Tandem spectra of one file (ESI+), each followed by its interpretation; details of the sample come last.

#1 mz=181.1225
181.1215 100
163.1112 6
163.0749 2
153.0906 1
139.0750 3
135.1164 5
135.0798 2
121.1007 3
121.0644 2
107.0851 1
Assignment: Ion formula C11H17O2+; adduct and structure open. Confidence 1.00. Elutes at 6.9 min.
Fragment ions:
  181.1215: C11H17O2+ precursor
  163.1112: C11H15O+ (H2O lost)
  153.0906: C9H13O2+ (C2H4 lost)
  139.0750: C8H11O2+ (C3H6 lost)
  135.1164: C10H15+ (CH2O2 lost)
  135.0798: C9H11O+ (C2H6O lost)
  121.1007: C9H13+ (C2H4O2 lost)
  121.0644: C8H9O+ (C3H8O lost)
  107.0851: C8H11+ (C3H6O2 lost)
Chance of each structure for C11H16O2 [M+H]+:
  Dihydroactinidiolide, CC1(C)CCCC2(C)OC(=O)C=C12, p=0.27
  4,4-dimethyl-2-(2-oxopropyl)cyclohex-2-en-1-one, CC(=O)CC1=CC(C)(C)CCC1=O, p=0.03
  other, p=0.70

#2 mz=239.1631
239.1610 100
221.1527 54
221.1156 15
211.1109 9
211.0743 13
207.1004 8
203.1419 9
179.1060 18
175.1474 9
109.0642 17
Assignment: Likely formula C14H22O3 ([M+H]+, ion C14H23O3+). Confidence 0.78. Elutes at 6.6 min.
Fragment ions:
  239.1610: C14H23O3+ precursor
  221.1527: C14H21O2+ (H2O lost)
  203.1419: C14H19O+ (2 H2O lost)
  179.1060: C11H15O2+ (C3H8O lost)
  175.1474: C13H19+ (CH2O2 + H2O lost)
  109.0642: C7H9O+ (C7H14O2 lost)

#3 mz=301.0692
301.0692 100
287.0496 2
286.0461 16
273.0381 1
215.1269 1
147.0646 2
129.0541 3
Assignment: Ion formula C16H13O6+; adduct and structure open. Confidence 1.00. Elutes at 6.5 min.
Fragment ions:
  301.0692: C16H13O6+ precursor
  286.0461: C15H10O6+•
  273.0381: C14H9O6+ (C2H4 lost)

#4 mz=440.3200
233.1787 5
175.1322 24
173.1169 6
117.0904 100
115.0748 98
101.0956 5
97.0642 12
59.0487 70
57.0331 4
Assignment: Likely formula C21H42O8 ([M+NH4]+, ion C21H46NO8+). Likely class: Organooxygen compounds. Confidence 0.98. Elutes at 6.7 min.
Fragment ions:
  175.1322: C9H19O3+
  173.1169: C9H17O3+
  117.0904: C6H13O2+
  115.0748: C6H11O2+
  101.0956: C6H13O+
  97.0642: C6H9O+
  59.0487: C3H7O+
  57.0331: C3H5O+
Chance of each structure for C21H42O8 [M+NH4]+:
  CC(O)COC(C)COC(C)COC(C)COC(C)COC(C)COCC1CO1 (in silico), p=0.10
  CC(=O)COC(C)COC(C)COC(C)COC(C)COC(C)COC(C)CO (in silico), p=0.03
  other, p=0.87

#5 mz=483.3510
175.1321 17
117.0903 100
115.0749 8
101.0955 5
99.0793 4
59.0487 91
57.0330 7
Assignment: C24H50O9, [M+H]+: PPG (8) or an isomer (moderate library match). OCC(C)OCC(C)OCC(C)OCC(C)OCC(C)OCC(C)OCC(C)OCC(C)O. Elutes at 7.1 min.
Fragment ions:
  175.1321: C9H19O3+
  117.0903: C6H13O2+
  115.0749: C6H11O2+
  101.0955: C6H13O+
  99.0793: C6H11O+
  59.0487: C3H7O+
  57.0330: C3H5O+

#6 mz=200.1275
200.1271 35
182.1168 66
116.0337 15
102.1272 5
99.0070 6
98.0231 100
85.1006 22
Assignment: Likely formula C10H17NO3 ([M+H]+, ion C10H18NO3+). Confidence 0.98. Elutes at 6.4 min.
Fragment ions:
  200.1271: C10H18NO3+ precursor
  182.1168: C10H16NO2+ (H2O lost)
  116.0337: C4H6NO3+ (C6H12 lost)
  102.1272: C6H16N+ (C4H2O3 lost)
  99.0070: C4H3O3+ (C6H15N lost)
  98.0231: C4H4NO2+ (C6H14O lost)
  85.1006: C6H13+ (C4H5NO3 lost)
Chance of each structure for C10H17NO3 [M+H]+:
  4-(hexylamino)-4-oxobut-2-enoic acid, CCCCCCNC(=O)C=CC(=O)O, p=0.13
  4-(2-ethylbutylamino)-4-oxobut-2-enoic acid, CCC(CC)CNC(=O)C=CC(=O)O, p=0.03
  other, p=0.84

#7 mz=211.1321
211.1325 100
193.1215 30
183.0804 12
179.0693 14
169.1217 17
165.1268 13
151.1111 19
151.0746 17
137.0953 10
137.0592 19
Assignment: Ion formula C12H19O3+; adduct and structure open. Confidence 1.00. Elutes at 5.8 min.
Fragment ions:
  211.1325: C12H19O3+ precursor
  193.1215: C12H17O2+ (H2O lost)
  169.1217: C10H17O2+ (C2H2O lost)
  165.1268: C11H17O+ (CH2O2 lost)
  151.1111: C10H15O+ (C2H4O2 lost)
  151.0746: C9H11O2+ (C3H8O lost)
  137.0953: C9H13O+ (C3H6O2 lost)
  137.0592: C8H9O2+ (C4H10O lost)

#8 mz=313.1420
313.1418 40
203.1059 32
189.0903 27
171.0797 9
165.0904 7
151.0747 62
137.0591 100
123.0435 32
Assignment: Ion formula C19H21O4+; adduct and structure open. Confidence 1.00. Elutes at 6.9 min.
Fragment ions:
  313.1418: C19H21O4+ precursor
  203.1059: C13H15O2+ (C6H6O2 lost)
  189.0903: C12H13O2+ (C7H8O2 lost)
  171.0797: C12H11O+ (C7H10O3 lost)
  165.0904: C10H13O2+ (C9H8O2 lost)
  151.0747: C9H11O2+ (C10H10O2 lost)
  137.0591: C8H9O2+ (C11H12O2 lost)
  123.0435: C7H7O2+ (C12H14O2 lost)

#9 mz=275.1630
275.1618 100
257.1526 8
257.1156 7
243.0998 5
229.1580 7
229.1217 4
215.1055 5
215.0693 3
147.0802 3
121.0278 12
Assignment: Likely formula C17H22O3 ([M+H]+, ion C17H23O3+). Confidence 0.94. Elutes at 7.0 min.
Fragment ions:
  275.1618: C17H23O3+ precursor
  257.1526: C17H21O2+ (H2O lost)
  229.1580: C16H21O+ (CH2O2 lost)
  229.1217: C15H17O2+ (C2H6O lost)
  215.1055: C14H15O2+ (C3H8O lost)
  147.0802: C10H11O+ (C7H12O2 lost)
  121.0278: C7H5O2+ (C10H18O lost)
Chance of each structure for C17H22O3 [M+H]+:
  Podocarpic acid, CC1(C(=O)O)CCCC2(C)c3cc(O)ccc3CCC12, p=0.40
  13-Hydroxy-8,11,13-podocarpatrien-18-oic acid, CC1(C(=O)O)CCCC2(C)c3ccc(O)cc3CCC12, p=0.09
  other, p=0.51

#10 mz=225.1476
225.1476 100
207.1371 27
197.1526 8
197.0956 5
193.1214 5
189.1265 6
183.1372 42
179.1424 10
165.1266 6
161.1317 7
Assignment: Ion formula C13H21O3+; adduct and structure open. Confidence 1.00. Elutes at 6.7 min.
Fragment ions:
  225.1476: C13H21O3+ precursor
  207.1371: C13H19O2+ (H2O lost)
  197.1526: C12H21O2+ (CO lost)
  193.1214: C12H17O2+ (CH4O lost)
  189.1265: C13H17O+ (2 H2O lost)
  183.1372: C11H19O2+ (C2H2O lost)
  179.1424: C12H19O+ (CH2O2 lost)
  165.1266: C11H17O+ (C2H4O2 lost)
  161.1317: C12H17+ (CH2O2 + H2O lost)

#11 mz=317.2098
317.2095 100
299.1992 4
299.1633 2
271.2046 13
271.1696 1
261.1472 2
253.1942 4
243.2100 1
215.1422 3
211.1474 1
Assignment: Likely formula C20H28O3 ([M+H]+, ion C20H29O3+). Confidence 0.95. Elutes at 7.3 min.
Fragment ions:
  317.2095: C20H29O3+ precursor
  299.1992: C20H27O2+ (H2O lost)
  271.2046: C19H27O+ (CH2O2 lost)
  261.1472: C16H21O3+ (C4H8 lost)
  253.1942: C19H25+ (CH2O2 + H2O lost)
  243.2100: C18H27+ (C2H2O3 lost)
  215.1422: C15H19O+ (C5H10O2 lost)
  211.1474: C16H19+ (C4H10O3 lost)
Chance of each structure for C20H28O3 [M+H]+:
  7-oxo-13-epi-pimara-8,15-dien-18-oic acid, C=CC1(C)CCC2=C(C1)C(=O)CC1C(C)(C(=O)O)CCCC21C, p=0.06
  C=CC1(C)CCC2=C(CCC3C(C)(C(=O)O)CCCC23C)C1=O, p=0.06
  C=CC1(C)CC2CCC3C(C)(C(=O)O)CCCC3(C)C2=CC1=O, p=0.03
  other, p=0.85

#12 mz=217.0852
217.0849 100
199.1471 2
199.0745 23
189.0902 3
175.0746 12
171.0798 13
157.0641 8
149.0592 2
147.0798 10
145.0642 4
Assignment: Ion formula C13H13O3+; adduct and structure open. Confidence 1.00. Elutes at 6.2 min.
Fragment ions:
  217.0849: C13H13O3+ precursor
  199.0745: C13H11O2+ (H2O lost)
  189.0902: C12H13O2+ (CO lost)
  175.0746: C11H11O2+ (C2H2O lost)
  171.0798: C12H11O+ (CH2O2 lost)
  157.0641: C11H9O+ (C2H4O2 lost)
  149.0592: C9H9O2+ (C4H4O lost)
  147.0798: C10H11O+ (C3H2O2 lost)
  145.0642: C10H9O+ (C3H4O2 lost)

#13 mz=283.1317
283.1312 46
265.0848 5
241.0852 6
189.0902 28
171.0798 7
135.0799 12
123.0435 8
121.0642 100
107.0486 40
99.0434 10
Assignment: Ion formula C18H19O3+; adduct and structure open. Confidence 1.00. Elutes at 6.6 min.
Fragment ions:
  283.1312: C18H19O3+ precursor
  241.0852: C15H13O3+ (C3H6 lost)
  189.0902: C12H13O2+ (C6H6O lost)
  171.0798: C12H11O+ (C6H8O2 lost)
  135.0799: C9H11O+ (C9H8O2 lost)
  123.0435: C7H7O2+ (C11H12O lost)
  121.0642: C8H9O+ (C10H10O2 lost)
  107.0486: C7H7O+ (C11H12O2 lost)
  99.0434: C5H7O2+ (C13H12O lost)

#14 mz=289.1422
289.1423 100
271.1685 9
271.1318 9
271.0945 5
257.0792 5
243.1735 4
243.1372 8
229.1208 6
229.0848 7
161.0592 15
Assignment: Ion formula C17H21O4+; adduct and structure open. Confidence 0.98. Elutes at 6.5 min.
Fragment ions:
  289.1423: C17H21O4+ precursor
  271.1318: C17H19O3+ (H2O lost)
  243.1372: C16H19O2+ (CH2O2 lost)
  229.1208: C15H17O2+ (C2H4O2 lost)
  229.0848: C14H13O3+ (C3H8O lost)
  161.0592: C10H9O2+ (C7H12O2 lost)

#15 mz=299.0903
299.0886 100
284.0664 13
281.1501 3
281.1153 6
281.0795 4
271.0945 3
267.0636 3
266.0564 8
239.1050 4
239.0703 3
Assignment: Likely formula C17H14O5 ([M+H]+, ion C17H15O5+). Confidence 0.92. Elutes at 6.8 min.
Fragment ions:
  299.0886: C17H15O5+ precursor
  284.0664: C16H12O5+•
  281.0795: C17H13O4+ (H2O lost)
  271.0945: C16H15O4+ (CO lost)
  267.0636: C16H11O4+ (CH4O lost)
  266.0564: C16H10O4+•

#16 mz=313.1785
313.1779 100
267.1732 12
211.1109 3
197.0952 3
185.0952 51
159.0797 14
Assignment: Ion formula C20H25O3+; adduct and structure open. Likely class: Prenol lipids. Confidence 1.00. Elutes at 7.0 min.
Fragment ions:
  313.1779: C20H25O3+ precursor
  267.1732: C19H23O+ (CH2O2 lost)
  211.1109: C15H15O+ (C5H10O2 lost)
  197.0952: C14H13O+ (C6H12O2 lost)
  185.0952: C13H13O+ (C7H12O2 lost)
  159.0797: C11H11O+ (C9H14O2 lost)

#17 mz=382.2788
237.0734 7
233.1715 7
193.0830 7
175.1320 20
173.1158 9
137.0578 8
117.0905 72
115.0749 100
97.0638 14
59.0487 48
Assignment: Likely formula C18H36O7 ([M+NH4]+, ion C18H40NO7+). Likely class: Organooxygen compounds. Confidence 0.93. Elutes at 5.9 min.
Fragment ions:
  175.1320: C9H19O3+
  173.1158: C9H17O3+
  117.0905: C6H13O2+
  115.0749: C6H11O2+
  97.0638: C6H9O+
  59.0487: C3H7O+

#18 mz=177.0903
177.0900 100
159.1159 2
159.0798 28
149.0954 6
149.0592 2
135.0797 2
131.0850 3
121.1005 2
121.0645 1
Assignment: Ion formula C11H13O2+; adduct and structure open. Confidence 1.00. Elutes at 7.0 min.
Fragment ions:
  177.0900: C11H13O2+ precursor
  159.0798: C11H11O+ (H2O lost)
  149.0954: C10H13O+ (CO lost)
  149.0592: C9H9O2+ (C2H4 lost)
  135.0797: C9H11O+ (C2H2O lost)
  131.0850: C10H11+ (CH2O2 lost)
  121.1005: C9H13+ (C2O2 lost)
  121.0645: C8H9O+ (C3H4O lost)

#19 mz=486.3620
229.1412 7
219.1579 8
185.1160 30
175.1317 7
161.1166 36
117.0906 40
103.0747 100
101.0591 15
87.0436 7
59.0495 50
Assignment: Likely formula C23H48O9 ([M+NH4]+, ion C23H52NO9+). Likely class: Organooxygen compounds. Confidence 0.94. Elutes at 6.6 min.
Fragment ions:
  219.1579: C11H23O4+
  185.1160: C10H17O3+
  175.1317: C9H19O3+
  161.1166: C8H17O3+
  117.0906: C6H13O2+
  103.0747: C5H11O2+
  101.0591: C5H9O2+
  87.0436: C4H7O2+
  59.0495: C3H7O+

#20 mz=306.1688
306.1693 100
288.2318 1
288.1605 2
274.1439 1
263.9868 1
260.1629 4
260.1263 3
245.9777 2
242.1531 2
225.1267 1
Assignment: Ion formula C17H24NO4+; adduct and structure open. Confidence 0.98. Elutes at 6.3 min.
Fragment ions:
  306.1693: C17H24NO4+ precursor
  260.1629: C16H22NO2+ (CH2O2 lost)
  260.1263: C15H18NO3+ (C2H6O lost)
  242.1531: C16H20NO+ (CH2O2 + H2O lost)
  225.1267: C16H17O+ (CH7NO3 lost)

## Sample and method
Source given for the study: environmental samples
Acquired on: LTQ Orbitrap Elite
This injection: material: sea spray aerosol on filter
Title: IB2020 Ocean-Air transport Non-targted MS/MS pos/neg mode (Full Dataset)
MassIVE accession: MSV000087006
